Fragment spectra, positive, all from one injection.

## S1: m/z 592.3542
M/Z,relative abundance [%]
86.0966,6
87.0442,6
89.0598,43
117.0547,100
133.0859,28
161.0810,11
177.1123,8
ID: The ion is C25H54NO14+. Class: Carboxylic acids and derivatives. Eluted at 5.1 min.
Peak formulas, by exact mass: m/z 177.1123 C8H17O4+; m/z 161.0810 C7H13O4+; m/z 133.0859 C6H13O3+; m/z 117.0547 C5H9O3+; m/z 89.0598 C4H9O2+; m/z 87.0442 C4H7O2+

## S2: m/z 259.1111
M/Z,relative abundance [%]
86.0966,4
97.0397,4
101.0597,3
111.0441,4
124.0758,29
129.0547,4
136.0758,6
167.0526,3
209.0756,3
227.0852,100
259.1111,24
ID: Level 3: C11H18N2O3S | [M+H]+ | COC(=O)CCCCC1SCC2NC(=O)NC21 or isomer. Compound class: Biotin and derivatives. Eluted at 5.1 min.
Peak formulas, by exact mass: m/z 259.1111 C11H19N2O3S+ (precursor); m/z 227.0852 C10H15N2O2S+; m/z 167.0526 C9H11OS+; m/z 97.0397 C4H5N2O+

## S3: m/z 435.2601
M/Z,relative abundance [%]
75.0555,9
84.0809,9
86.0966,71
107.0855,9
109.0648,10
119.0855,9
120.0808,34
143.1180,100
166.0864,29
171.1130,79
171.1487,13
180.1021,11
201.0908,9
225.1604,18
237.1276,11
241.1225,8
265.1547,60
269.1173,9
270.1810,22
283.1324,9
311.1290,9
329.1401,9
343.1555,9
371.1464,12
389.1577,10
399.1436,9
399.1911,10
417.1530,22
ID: C22H35N4O5+; most likely C22H34N4O5 as [M+H]+. No structure assigned. Class: Polypeptides. Eluted at 5.2 min.
Peak formulas, by exact mass: m/z 270.1810 C13H24N3O3+; m/z 265.1547 C14H21N2O3+; m/z 241.1225 C16H17O2+; m/z 237.1276 C17H17O+; m/z 225.1604 C12H21N2O2+; m/z 201.0908 C13H13O2+; m/z 180.1021 C10H14NO2+; m/z 171.1487 C9H19N2O+; m/z 171.1130 C8H15N2O2+; m/z 166.0864 C9H12NO2+; m/z 143.1180 C7H15N2O+; m/z 120.0808 C8H10N+; m/z 119.0855 C9H11+; m/z 109.0648 C7H9O+; m/z 107.0855 C8H11+; m/z 86.0966 C5H12N+; m/z 84.0809 C5H10N+; m/z 75.0555 C2H7N2O+
Chance of each structure for C22H34N4O5 [M+H]+: CCC(C)C(NC(=O)CN)C(=O)NC(C(=O)NC(Cc1ccccc1)C(=O)O)C(C)C (in silico): 0.12; CC(C)CC(NC(=O)CN)C(=O)NC(C(=O)NC(Cc1ccccc1)C(=O)O)C(C)C (in silico): 0.08; not listed: 0.80

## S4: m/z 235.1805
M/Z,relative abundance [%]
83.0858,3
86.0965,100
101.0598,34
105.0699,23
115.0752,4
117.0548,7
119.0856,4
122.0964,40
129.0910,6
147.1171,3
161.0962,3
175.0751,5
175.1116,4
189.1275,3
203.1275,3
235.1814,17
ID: C14H23N2O+; most likely C14H22N2O as [M+H]+. No structure assigned. Class: Carboxylic acids and derivatives. Eluted at 5.2 min.
Peak formulas, by exact mass: m/z 235.1814 C14H23N2O+ (precursor); m/z 175.1116 C12H15O+; m/z 122.0964 C8H12N+; m/z 105.0699 C8H9+; m/z 86.0965 C5H12N+

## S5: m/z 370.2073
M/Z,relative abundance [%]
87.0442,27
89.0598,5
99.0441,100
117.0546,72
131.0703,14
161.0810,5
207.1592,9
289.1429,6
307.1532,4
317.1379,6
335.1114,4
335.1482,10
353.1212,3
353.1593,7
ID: C15H32NO9+; most likely C15H28O9 as [M+NH4]+. No structure assigned. Class: Carboxylic acids and derivatives. Eluted at 5.2 min.
Peak formulas, by exact mass: m/z 207.1592 C10H23O4+; m/z 161.0810 C7H13O4+; m/z 131.0703 C6H11O3+; m/z 117.0546 C5H9O3+; m/z 99.0441 C5H7O2+; m/z 89.0598 C4H9O2+; m/z 87.0442 C4H7O2+
Chance of each structure for C15H28O9 [M+NH4]+: COC(=O)CCOCCOCCOCCOCCOCCC(=O)O: 0.10; COC(=O)CCOCCOCCOCCOCCOCC(=O)OC: 0.04; not listed: 0.86

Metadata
Source given for the study: environmental samples
MS platform: Q Exactive
Material: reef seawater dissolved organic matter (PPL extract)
Setting: coral reef, Moorea
Extract: solid-phase extraction (PPL)
Data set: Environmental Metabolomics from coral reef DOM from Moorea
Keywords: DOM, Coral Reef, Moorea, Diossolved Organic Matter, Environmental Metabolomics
